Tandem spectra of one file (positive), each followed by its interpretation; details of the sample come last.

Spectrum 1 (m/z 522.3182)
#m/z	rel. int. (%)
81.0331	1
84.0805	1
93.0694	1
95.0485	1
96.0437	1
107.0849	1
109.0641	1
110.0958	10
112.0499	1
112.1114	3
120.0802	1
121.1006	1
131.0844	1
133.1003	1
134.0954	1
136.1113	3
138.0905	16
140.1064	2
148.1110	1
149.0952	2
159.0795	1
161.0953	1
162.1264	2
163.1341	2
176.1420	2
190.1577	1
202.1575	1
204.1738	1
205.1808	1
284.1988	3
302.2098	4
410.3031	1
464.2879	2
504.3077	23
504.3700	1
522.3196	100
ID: Precursor ion composition C32H44NO5+; no structure assigned. Eluted at 6.1 min.
Assigned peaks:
  81.0331: C5H5O+
  93.0694: C7H9+
  95.0485: C6H7O+
  96.0437: C5H6NO+
  107.0849: C8H11+
  109.0641: C7H9O+
  110.0958: C7H12N+
  112.1114: C7H14N+
  121.1006: C9H13+
  131.0844: C10H11+
  133.1003: C10H13+
  134.0954: C9H12N+
  136.1113: C9H14N+
  138.0905: C8H12NO+
  140.1064: C8H14NO+
  148.1110: C10H14N+
  149.0952: C10H13O+
  159.0795: C11H11O+
  161.0953: C11H13O+
  162.1264: C11H16N+
  176.1420: C12H18N+
  190.1577: C13H20N+
  202.1575: C14H20N+
  204.1738: C14H22N+
  284.1988: C19H26NO+
  302.2098: C19H28NO2+
  410.3031: C27H40NO2+
  504.3077: C32H42NO4+
  522.3196: C32H44NO5+ (precursor)

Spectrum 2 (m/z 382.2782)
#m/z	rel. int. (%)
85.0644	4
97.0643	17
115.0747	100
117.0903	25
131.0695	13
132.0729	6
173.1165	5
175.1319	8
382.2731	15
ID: Ion C18H40NO7+, likely [M+NH4]+ of C18H36O7; structure open. Likely class: Organooxygen compounds. (p = 0.97). Eluted at 6.2 min.
Assigned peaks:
  85.0644: C5H9O+
  97.0643: C6H9O+
  115.0747: C6H11O2+
  117.0903: C6H13O2+
  131.0695: C6H11O3+
  173.1165: C9H17O3+
  175.1319: C9H19O3+
  382.2731: C18H40NO7+ (precursor)
Structure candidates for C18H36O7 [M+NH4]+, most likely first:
  CC(O)COC(C)COC(C)COC(C)COC(C)COCC1CO1 (in silico) 7%
  CC(O)COC(C)COCC(C)OCC(C)OCC1COC(C)(C)O1 4%
  CC(=O)COCC(C)OCC(C)OCC(C)OCC(C)OCC(C)O (in silico) 3%
  none of these 86%

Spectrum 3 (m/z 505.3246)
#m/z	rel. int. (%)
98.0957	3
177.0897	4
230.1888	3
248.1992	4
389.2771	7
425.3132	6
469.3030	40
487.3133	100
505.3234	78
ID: Ion C28H45N2O6+, likely [M+H]+ of C28H44N2O6; structure open. (p = 0.92). Eluted at 6.2 min.
Assigned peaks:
  177.0897: C11H13O2+
  248.1992: C16H26NO+
  389.2771: C23H37N2O3+
  425.3132: C27H41N2O2+
  469.3030: C28H41N2O4+
  487.3133: C28H43N2O5+
  505.3234: C28H45N2O6+ (precursor)

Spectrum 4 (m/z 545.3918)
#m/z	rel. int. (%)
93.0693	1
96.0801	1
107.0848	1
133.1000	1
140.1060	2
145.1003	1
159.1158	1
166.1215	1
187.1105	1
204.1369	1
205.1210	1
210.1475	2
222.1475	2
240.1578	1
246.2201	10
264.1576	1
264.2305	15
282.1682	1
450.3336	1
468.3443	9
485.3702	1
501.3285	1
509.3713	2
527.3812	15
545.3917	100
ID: Ion formula C32H53N2O5+; adduct and structure open. (p = 0.99). Eluted at 6.1 min.
Assigned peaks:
  96.0801: C6H10N+
  107.0848: C8H11+
  140.1060: C8H14NO+
  145.1003: C11H13+
  187.1105: C13H15O+
  204.1369: C13H18NO+
  205.1210: C13H17O2+
  210.1475: C12H20NO2+
  222.1475: C13H20NO2+
  240.1578: C13H22NO3+
  246.2201: C17H28N+
  264.1576: C15H22NO3+
  264.2305: C17H30NO+
  282.1682: C15H24NO4+
  450.3336: C30H44NO2+
  468.3443: C30H46NO3+
  485.3702: C30H49N2O3+
  501.3285: C29H45N2O5+
  509.3713: C32H49N2O3+
  527.3812: C32H51N2O4+
  545.3917: C32H53N2O5+ (precursor)

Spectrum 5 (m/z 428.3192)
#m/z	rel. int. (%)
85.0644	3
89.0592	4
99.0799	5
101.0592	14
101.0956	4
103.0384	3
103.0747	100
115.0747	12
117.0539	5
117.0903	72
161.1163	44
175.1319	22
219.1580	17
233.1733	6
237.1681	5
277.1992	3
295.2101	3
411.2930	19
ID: Ion C20H46NO8+, likely [M+NH4]+ of C20H42O8; structure open. Likely class: Glycerolipids. (p = 0.98). Eluted at 6.1 min.
Assigned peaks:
  99.0799: C6H11O+
  101.0592: C5H9O2+
  101.0956: C6H13O+
  103.0747: C5H11O2+
  115.0747: C6H11O2+
  117.0539: C5H9O3+
  117.0903: C6H13O2+
  161.1163: C8H17O3+
  175.1319: C9H19O3+
  219.1580: C11H23O4+
  233.1733: C12H25O4+
  237.1681: C11H25O5+
  411.2930: C20H43O8+

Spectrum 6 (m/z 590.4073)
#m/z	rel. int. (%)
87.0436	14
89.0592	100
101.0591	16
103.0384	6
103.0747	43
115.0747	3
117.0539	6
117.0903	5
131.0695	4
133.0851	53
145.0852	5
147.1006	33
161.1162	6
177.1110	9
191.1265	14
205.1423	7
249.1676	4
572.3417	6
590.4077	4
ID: Ion C27H60NO12+, likely [M+NH4]+ of C27H56O12; structure open. Likely class: Organooxygen compounds. (p = 0.95). Eluted at 6.0 min.
Assigned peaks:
  87.0436: C4H7O2+
  89.0592: C4H9O2+
  101.0591: C5H9O2+
  103.0384: C4H7O3+
  103.0747: C5H11O2+
  117.0539: C5H9O3+
  117.0903: C6H13O2+
  131.0695: C6H11O3+
  133.0851: C6H13O3+
  145.0852: C7H13O3+
  147.1006: C7H15O3+
  161.1162: C8H17O3+
  177.1110: C8H17O4+
  191.1265: C9H19O4+
  205.1423: C10H21O4+
  590.4077: C27H60NO12+ (precursor)

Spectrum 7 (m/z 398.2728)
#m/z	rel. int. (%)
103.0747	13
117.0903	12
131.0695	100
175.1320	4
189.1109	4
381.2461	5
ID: Ion C18H40NO8+, likely [M+NH4]+ of C18H36O8; structure open. Likely class: Organooxygen compounds. (p = 0.97). Eluted at 6.1 min.
Assigned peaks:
  103.0747: C5H11O2+
  117.0903: C6H13O2+
  131.0695: C6H11O3+
  189.1109: C9H17O4+
  381.2461: C18H37O8+
Structure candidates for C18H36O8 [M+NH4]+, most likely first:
  CC(O)COC(C)COC(C)COC(C)COC(C)COC(C)C(=O)O (in silico) 14%
  CC(O)COC(C)COC(C)COC(C)C(=O)OC(C)COC(C)CO 5%
  none of these 81%

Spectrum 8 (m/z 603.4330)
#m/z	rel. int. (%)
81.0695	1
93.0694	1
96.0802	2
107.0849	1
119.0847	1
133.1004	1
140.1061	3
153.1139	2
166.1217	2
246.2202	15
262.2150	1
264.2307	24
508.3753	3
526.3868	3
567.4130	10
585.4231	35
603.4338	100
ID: Ion formula C35H59N2O6+; adduct and structure open. (p = 0.98). Eluted at 6.1 min.
Assigned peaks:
  96.0802: C6H10N+
  140.1061: C8H14NO+
  166.1217: C10H16NO+
  246.2202: C17H28N+
  264.2307: C17H30NO+
  508.3753: C33H50NO3+
  526.3868: C33H52NO4+
  567.4130: C35H55N2O4+
  585.4231: C35H57N2O5+
  603.4338: C35H59N2O6+ (precursor)

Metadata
Source given for the study: environmental samples
Acquired on: Q Exactive
Setting: BEAST 2018 mesocosm experiment
Material: sea spray aerosol
Bloom: 2
Time: time point B
Dataset: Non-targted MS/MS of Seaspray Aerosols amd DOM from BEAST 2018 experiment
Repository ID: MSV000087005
